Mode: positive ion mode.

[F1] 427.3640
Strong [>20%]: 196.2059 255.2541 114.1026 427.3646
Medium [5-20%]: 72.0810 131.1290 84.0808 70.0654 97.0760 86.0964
Ion C23H47N4O3+, likely [M+H]+ of C23H46N4O3; structure open. (p = 0.92). tR 8.6 min.
Annotated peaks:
427.3646: C23H47N4O3+ precursor
255.2541: C14H31N4+
196.2059: C13H26N+
131.1290: C5H15N4+
114.1026: C5H12N3+
97.0760: C5H9N2+
86.0964: C5H12N+
84.0808: C5H10N+
72.0810: C4H10N+
70.0654: C4H8N+

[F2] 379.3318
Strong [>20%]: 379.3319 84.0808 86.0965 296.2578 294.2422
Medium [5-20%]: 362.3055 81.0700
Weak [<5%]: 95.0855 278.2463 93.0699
Composition C23H43N2O2+; not identified further. (p = 0.97). tR 8.6 min.
Annotated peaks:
379.3319: C23H43N2O2+ precursor
362.3055: C23H40NO2+ loss of NH3
296.2578: C18H34NO2+ loss of C5H9N
294.2422: C18H32NO2+ loss of C5H11N
95.0855: C7H11+
93.0699: C7H9+
86.0965: C5H12N+
84.0808: C5H10N+
81.0700: C6H9+

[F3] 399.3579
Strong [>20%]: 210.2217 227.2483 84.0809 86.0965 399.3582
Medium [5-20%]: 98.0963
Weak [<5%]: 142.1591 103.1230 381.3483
Ion C23H47N2O3+, likely [M+H]+ of C23H46N2O3; structure open. (p = 0.80). tR 8.6 min.
Annotated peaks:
399.3582: C23H47N2O3+ precursor
227.2483: C14H31N2+
210.2217: C14H28N+
142.1591: C9H20N+
98.0963: C6H12N+
86.0965: C5H12N+
84.0809: C5H10N+

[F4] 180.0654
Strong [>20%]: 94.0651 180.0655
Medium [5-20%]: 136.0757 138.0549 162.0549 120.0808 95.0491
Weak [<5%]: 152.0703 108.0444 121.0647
Putatively 4-Acetamidobenzoic acid (C9H9NO3, [M+H]+): CC(=O)Nc1ccc(C(=O)O)cc1. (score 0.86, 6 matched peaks). tR 8.5 min.
Annotated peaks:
180.0655: C9H10NO3+ precursor
162.0549: C9H8NO2+ loss of H2O
138.0549: C7H8NO2+ loss of C2H2O
136.0757: C8H10NO+ loss of CO2
94.0651: C6H8N+ loss of C3H2O3

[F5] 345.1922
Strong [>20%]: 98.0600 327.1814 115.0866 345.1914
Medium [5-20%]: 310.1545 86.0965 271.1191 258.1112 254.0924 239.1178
Tentative composition C18H25N4O3+. (p = 0.86). tR 8.5 min.
Annotated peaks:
345.1914: C18H25N4O3+ precursor
327.1814: C18H23N4O2+ loss of H2O
310.1545: C18H20N3O2+ loss of H2O + NH3
271.1191: C14H15N4O2+ loss of C4H10O
258.1112: C13H14N4O2+•
239.1178: C15H15N2O+
115.0866: C5H11N2O+
98.0600: C5H8NO+
86.0965: C5H12N+

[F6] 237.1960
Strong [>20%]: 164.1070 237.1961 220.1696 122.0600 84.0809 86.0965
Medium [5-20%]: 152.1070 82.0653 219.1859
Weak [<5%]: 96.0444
Ion C14H25N2O+, likely [M+H]+ of C14H24N2O; structure open. (p = 0.87). tR 8.5 min.
Annotated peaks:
237.1961: C14H25N2O+ precursor
220.1696: C14H22NO+ loss of NH3
219.1859: C14H23N2+ loss of H2O
164.1070: C10H14NO+ loss of C4H11N
152.1070: C9H14NO+ loss of C5H11N
122.0600: C7H8NO+
96.0444: C5H6NO+
86.0965: C5H12N+
84.0809: C5H10N+
82.0653: C5H8N+

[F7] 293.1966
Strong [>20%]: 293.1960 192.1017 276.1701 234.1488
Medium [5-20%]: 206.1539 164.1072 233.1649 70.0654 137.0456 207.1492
Ion C15H25N4O2+; neutral C15H24N4O2, RDBE 6; structure open. tR 8.6 min.
Annotated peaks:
293.1960: C15H25N4O2+ precursor
276.1701: C15H22N3O2+ loss of NH3
234.1488: C14H20NO2+ loss of CH5N3
233.1649: C14H21N2O+ loss of CH4N2O
207.1492: C12H19N2O+ loss of C3H6N2O
206.1539: C13H20NO+ loss of C2H5N3O
192.1017: C11H14NO2+
164.1072: C10H14NO+
137.0456: C5H5N4O+
70.0654: C4H8N+

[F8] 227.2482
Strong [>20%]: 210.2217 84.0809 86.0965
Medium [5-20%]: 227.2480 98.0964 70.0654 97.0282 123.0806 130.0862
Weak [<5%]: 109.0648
Composition C14H31N2+; not identified further. (p = 0.99). tR 8.6 min.
Annotated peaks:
227.2480: C14H31N2+ precursor
210.2217: C14H28N+ loss of NH3
98.0964: C6H12N+
86.0965: C5H12N+
84.0809: C5H10N+
70.0654: C4H8N+

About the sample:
Organism: Ampelomyces
MS platform: Q Exactive
Method: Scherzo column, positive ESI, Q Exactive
Extract: methanol-water (1:1)
Material: fungal Mycelia
Data set: Tomato Endophyte Positive Mode
